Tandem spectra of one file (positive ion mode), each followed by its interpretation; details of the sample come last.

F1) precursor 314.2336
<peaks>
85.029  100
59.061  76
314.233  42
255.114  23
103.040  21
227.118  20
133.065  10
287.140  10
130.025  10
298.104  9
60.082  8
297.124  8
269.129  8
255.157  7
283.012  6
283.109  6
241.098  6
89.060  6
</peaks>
Composition C17H32NO4+; not identified further. Likely class: Fatty Acyls. RT 1.9 min.
Peak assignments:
- 60.082 C3H10N+
- 85.029 C4H5O2+
- 103.040 C4H7O3+
- 133.065 C9H9O+
- 314.233 C17H32NO4+ precursor

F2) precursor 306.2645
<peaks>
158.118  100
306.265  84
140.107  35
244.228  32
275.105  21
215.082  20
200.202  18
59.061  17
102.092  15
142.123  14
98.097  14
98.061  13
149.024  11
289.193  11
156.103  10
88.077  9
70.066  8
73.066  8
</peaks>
Ion C16H36NO4+, likely [M+H]+ of C16H35NO4; structure open. RT 1.9 min.
Possible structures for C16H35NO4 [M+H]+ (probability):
- 39% 2-[2-[2-(2-hydroxyethoxy)ethyl-octylamino]ethoxy]ethanol, CCCCCCCCN(CCOCCO)CCOCCO
- 4% OCCCCCCCCCCN(CCO)CCOCCO (in silico)
- 57% something else
Peak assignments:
- 70.066 C4H8N+
- 73.066 C4H9O+
- 88.077 C4H10NO+
- 98.061 C5H8NO+
- 98.097 C6H12N+
- 102.092 C5H12NO+
- 140.107 C8H14NO+
- 142.123 C8H16NO+
- 156.103 C8H14NO2+
- 158.118 C8H16NO2+
- 200.202 C12H26NO+
- 244.228 C14H30NO2+ (loss of C2H6O2)
- 306.265 C16H36NO4+ precursor

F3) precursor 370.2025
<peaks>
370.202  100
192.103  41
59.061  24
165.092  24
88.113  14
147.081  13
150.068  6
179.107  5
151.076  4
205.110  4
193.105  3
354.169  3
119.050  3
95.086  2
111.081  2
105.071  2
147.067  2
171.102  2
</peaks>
Composition C22H28NO4+; not identified further. RT 2.0 min.
Peak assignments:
- 88.113 C5H14N+
- 95.086 C7H11+
- 105.071 C8H9+
- 111.081 C7H11O+
- 119.050 C8H7O+
- 147.067 C6H11O4+
- 147.081 C10H11O+
- 150.068 C9H10O2+•
- 151.076 C9H11O2+
- 165.092 C10H13O2+
- 171.102 C9H15O3+
- 179.107 C11H15O2+
- 192.103 C11H14NO2+
- 370.202 C22H28NO4+ precursor

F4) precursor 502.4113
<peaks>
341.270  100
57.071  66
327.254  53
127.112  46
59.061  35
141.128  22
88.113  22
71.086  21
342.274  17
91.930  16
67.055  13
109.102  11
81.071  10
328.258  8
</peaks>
Composition C28H56NO6+; not identified further. Likely class: Glycerolipids. RT 9.5 min.
Peak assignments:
- 57.071 C4H9+
- 67.055 C5H7+
- 71.086 C5H11+
- 81.071 C6H9+
- 109.102 C8H13+
- 127.112 C8H15O+
- 141.128 C9H17O+
- 327.254 C19H35O4+
- 341.270 C20H37O4+

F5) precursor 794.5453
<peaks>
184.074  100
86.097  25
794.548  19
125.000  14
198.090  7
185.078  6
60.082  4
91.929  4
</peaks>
No confident match or formula. RT 11.2 min.

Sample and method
Species: Homo sapiens
Instrument: Q-Exactive
Preparation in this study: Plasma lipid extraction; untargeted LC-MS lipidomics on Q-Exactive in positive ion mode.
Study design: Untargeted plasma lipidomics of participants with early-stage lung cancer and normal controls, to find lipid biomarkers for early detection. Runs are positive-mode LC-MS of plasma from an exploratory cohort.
Material: plasma
Method: positive mode LC-MS, Q-Exactive
Clinical group: early-stage lung cancer
Data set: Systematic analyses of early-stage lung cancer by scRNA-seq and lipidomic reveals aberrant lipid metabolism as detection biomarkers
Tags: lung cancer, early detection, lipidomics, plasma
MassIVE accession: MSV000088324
